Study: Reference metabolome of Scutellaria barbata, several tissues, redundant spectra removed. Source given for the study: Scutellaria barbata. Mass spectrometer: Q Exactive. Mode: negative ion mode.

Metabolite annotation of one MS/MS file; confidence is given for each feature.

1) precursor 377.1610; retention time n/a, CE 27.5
m/z 377.161, intensità 100 "C20H25O7- (precursor)"
m/z 333.171, intensità 90 "C19H25O5-"
m/z 259.170, intensità 13 "C17H23O2-"
m/z 334.174, intensità 10
m/z 124.017, intensità 9
m/z 243.176, intensità 7 "C17H23O-"
m/z 59.014, intensità 6 "C2H3O2-"
m/z 99.045, intensità 3
m/z 69.035, intensità 3
m/z 189.128, intensità 3
m/z 85.030, intensità 2
m/z 117.035, intensità 2
m/z 175.114, intensità 2
m/z 126.996, intensità 2
m/z 289.182, intensità 2
m/z 71.014, intensità 2
m/z 97.030, intensità 2
m/z 241.160, intensità 2
m/z 245.191, intensità 2
m/z 260.174, intensità 1
m/z 80.027, intensità 1
m/z 83.051, intensità 1
m/z 135.082, intensità 1
m/z 135.045, intensità 1
m/z 205.124, intensità 1
m/z 231.177, intensità 1
m/z 149.062, intensità 1
m/z 187.113, intensità 1
Annotation?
Ion formula C20H25O7-; adduct and structure open.

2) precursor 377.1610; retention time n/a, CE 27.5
m/z 377.161, intensità 100 "C20H25O7- (precursor)"
m/z 259.170, intensità 74 "C17H23O2-"
m/z 333.171, intensità 31 "C19H25O5-"
m/z 217.124, intensità 31 "C14H17O2-"
m/z 260.174, intensità 8
m/z 189.128, intensità 4 "C13H17O-"
m/z 99.045, intensità 3 "C5H7O2-"
m/z 59.014, intensità 3 "C2H3O2-"
m/z 334.174, intensità 3
m/z 231.175, intensità 3 "C16H23O-"
m/z 218.127, intensità 3
m/z 289.182, intensità 3
m/z 93.071, intensità 2
m/z 215.180, intensità 2
m/z 271.170, intensità 2
m/z 124.017, intensità 2
m/z 359.151, intensità 2
m/z 137.061, intensità 2
m/z 215.144, intensità 2
m/z 99.009, intensità 1
m/z 161.097, intensità 1
m/z 135.045, intensità 1
m/z 205.123, intensità 1
m/z 97.030, intensità 1
m/z 151.076, intensità 1
m/z 85.030, intensità 1
m/z 121.103, intensità 1
m/z 175.113, intensità 1
Identity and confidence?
Ion formula C20H25O7-; adduct and structure open.

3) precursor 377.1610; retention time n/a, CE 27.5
m/z 329.140, intensità 100 "C19H21O5-"
m/z 327.124, intensità 43 "C19H19O5-"
m/z 377.161, intensità 31 "C20H25O7- (precursor)"
m/z 283.098, intensità 27 "C17H15O4-"
m/z 347.150, intensità 12 "C19H23O6-"
m/z 330.143, intensità 12
m/z 285.114, intensità 10 "C17H17O4-"
m/z 309.113, intensità 8 "C19H17O4-"
m/z 282.090, intensità 7
m/z 328.128, intensità 5
m/z 237.093, intensità 4
m/z 268.074, intensità 4
m/z 265.087, intensità 3
m/z 284.101, intensità 3
m/z 281.082, intensità 1
m/z 59.014, intensità 1
m/z 255.102, intensità 1
m/z 310.117, intensità 1
m/z 348.154, intensità 1
m/z 117.034, intensità 1
m/z 209.097, intensità 1
m/z 333.170, intensità 1
What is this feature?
Tentative composition C20H25O7-.

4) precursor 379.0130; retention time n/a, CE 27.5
m/z 299.056, intensità 100 "C16H11O6-"
m/z 284.033, intensità 60 "C15H8O6-•"
m/z 110.001, intensità 19
m/z 165.991, intensità 18
m/z 379.013, intensità 18 "C16H11O9S- (precursor)"
m/z 137.996, intensità 10
m/z 300.060, intensità 10
m/z 285.036, intensità 6
m/z 245.045, intensità 5 "C13H9O5-"
m/z 119.050, intensità 4 "C8H7O-"
m/z 217.050, intensità 3
m/z 212.049, intensità 3
m/z 175.041, intensità 2
m/z 153.019, intensità 2
m/z 273.041, intensità 2
m/z 214.027, intensità 2
m/z 82.006, intensità 2
m/z 181.015, intensità 1
m/z 200.048, intensità 1
m/z 230.023, intensità 1
m/z 240.043, intensità 1
m/z 133.030, intensità 1
m/z 211.040, intensità 1
m/z 227.035, intensità 1
m/z 70.034, intensità 1
Identity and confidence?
Likely formula C16H12O9S ([M-H]-, ion C16H11O9S-). Likely class: Flavonoids.
Candidates for C16H12O9S [M-H]-, with the chance of each: 0.12 COc1cc(O)c2c(=O)cc(-c3ccccc3O)oc2c1OS(=O)(=O)O (in silico) | 0.03 COc1cc(O)c2c(=O)cc(-c3ccccc3OS(=O)(=O)O)oc2c1O (in silico) | 0.85 something else

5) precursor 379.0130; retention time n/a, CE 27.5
m/z 299.056, intensità 100 "C16H11O6-"
m/z 284.033, intensità 58 "C15H8O6-•"
m/z 379.013, intensità 19 "C16H11O9S- (precursor)"
m/z 165.991, intensità 18
m/z 110.001, intensità 16
m/z 300.059, intensità 9
m/z 137.996, intensità 8
m/z 285.035, intensità 5
m/z 119.051, intensità 3
m/z 212.047, intensità 3
m/z 153.019, intensità 2
m/z 214.027, intensità 2
m/z 181.014, intensità 2
m/z 164.012, intensità 2
m/z 82.006, intensità 1
m/z 200.048, intensità 1
m/z 240.042, intensità 1
m/z 65.003, intensità 1
m/z 227.035, intensità 1
Which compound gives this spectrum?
Likely formula C16H12O9S ([M-H]-, ion C16H11O9S-). Likely class: Flavonoids.
Candidates for C16H12O9S [M-H]-, with the chance of each: 0.12 COc1cc(O)c2c(=O)cc(-c3ccccc3O)oc2c1OS(=O)(=O)O (in silico) | 0.03 COc1cc(O)c2c(=O)cc(-c3ccccc3OS(=O)(=O)O)oc2c1O (in silico) | 0.85 something else

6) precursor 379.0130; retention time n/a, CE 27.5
m/z 299.056, intensità 100 "C16H11O6-"
m/z 284.033, intensità 68 "C15H8O6-•"
m/z 110.001, intensità 27
m/z 165.991, intensità 23
m/z 379.013, intensità 17 "C16H11O9S- (precursor)"
m/z 137.996, intensità 12
m/z 300.059, intensità 10
m/z 285.036, intensità 9
m/z 212.048, intensità 4
m/z 119.050, intensità 3
m/z 214.027, intensità 3
m/z 82.006, intensità 2
m/z 153.019, intensità 2
m/z 79.957, intensità 2
m/z 166.994, intensità 2
m/z 200.048, intensità 1
m/z 211.040, intensità 1
m/z 181.015, intensità 1
m/z 239.036, intensità 1
m/z 65.003, intensità 1
m/z 227.034, intensità 1
m/z 283.987, intensità 1
m/z 163.004, intensità 1
m/z 164.012, intensità 1
m/z 187.040, intensità 1
Best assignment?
Likely formula C16H12O9S ([M-H]-, ion C16H11O9S-). Likely class: Flavonoids.
Candidates for C16H12O9S [M-H]-, with the chance of each: 0.12 COc1cc(O)c2c(=O)cc(-c3ccccc3O)oc2c1OS(=O)(=O)O (in silico) | 0.03 COc1cc(O)c2c(=O)cc(-c3ccccc3OS(=O)(=O)O)oc2c1O (in silico) | 0.85 something else

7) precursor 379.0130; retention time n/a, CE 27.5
m/z 299.056, intensità 100 "C16H11O6-"
m/z 284.033, intensità 68 "C15H8O6-•"
m/z 379.013, intensità 18 "C16H11O9S- (precursor)"
m/z 165.991, intensità 17
m/z 110.001, intensità 16
m/z 300.059, intensità 9
m/z 285.035, intensità 7
m/z 137.996, intensità 7
m/z 299.023, intensità 5
m/z 119.050, intensità 2
m/z 212.048, intensità 2
m/z 82.006, intensità 2
m/z 214.027, intensità 2
m/z 164.011, intensità 1
m/z 153.020, intensità 1
m/z 187.040, intensità 1
m/z 227.035, intensità 1
m/z 267.030, intensità 1
m/z 166.995, intensità 1
m/z 181.015, intensità 1
m/z 228.042, intensità 1
Which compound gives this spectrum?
Likely formula C16H12O9S ([M-H]-, ion C16H11O9S-). Likely class: Flavonoids.
Candidates for C16H12O9S [M-H]-, with the chance of each: 0.12 COc1cc(O)c2c(=O)cc(-c3ccccc3O)oc2c1OS(=O)(=O)O (in silico) | 0.03 COc1cc(O)c2c(=O)cc(-c3ccccc3OS(=O)(=O)O)oc2c1O (in silico) | 0.85 something else

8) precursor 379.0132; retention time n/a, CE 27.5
m/z 299.056, intensità 100 "C16H11O6-"
m/z 284.033, intensità 53 "C15H8O6-•"
m/z 379.014, intensità 18 "C16H11O9S- (precursor)"
m/z 165.991, intensità 16
m/z 110.001, intensità 13
m/z 291.197, intensità 12
m/z 300.060, intensità 10
m/z 137.996, intensità 8
m/z 361.166, intensità 5
m/z 285.036, intensità 5
m/z 119.051, intensità 4
m/z 245.191, intensità 4
m/z 153.019, intensità 2
m/z 214.028, intensità 2
m/z 191.144, intensità 2
m/z 343.211, intensità 2
m/z 240.043, intensità 2
m/z 212.048, intensità 2
m/z 200.048, intensità 2
m/z 335.188, intensità 2
m/z 181.015, intensità 1
m/z 137.097, intensità 1
m/z 117.035, intensità 1
m/z 59.014, intensità 1
m/z 267.030, intensità 1
m/z 164.012, intensità 1
m/z 256.038, intensità 1
m/z 109.065, intensità 1
What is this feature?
Likely formula C16H12O9S ([M-H]-, ion C16H11O9S-). Likely class: Flavonoids.
Candidates for C16H12O9S [M-H]-, with the chance of each: 0.12 COc1cc(O)c2c(=O)cc(-c3ccccc3O)oc2c1OS(=O)(=O)O (in silico) | 0.03 COc1cc(O)c2c(=O)cc(-c3ccccc3OS(=O)(=O)O)oc2c1O (in silico) | 0.85 something else
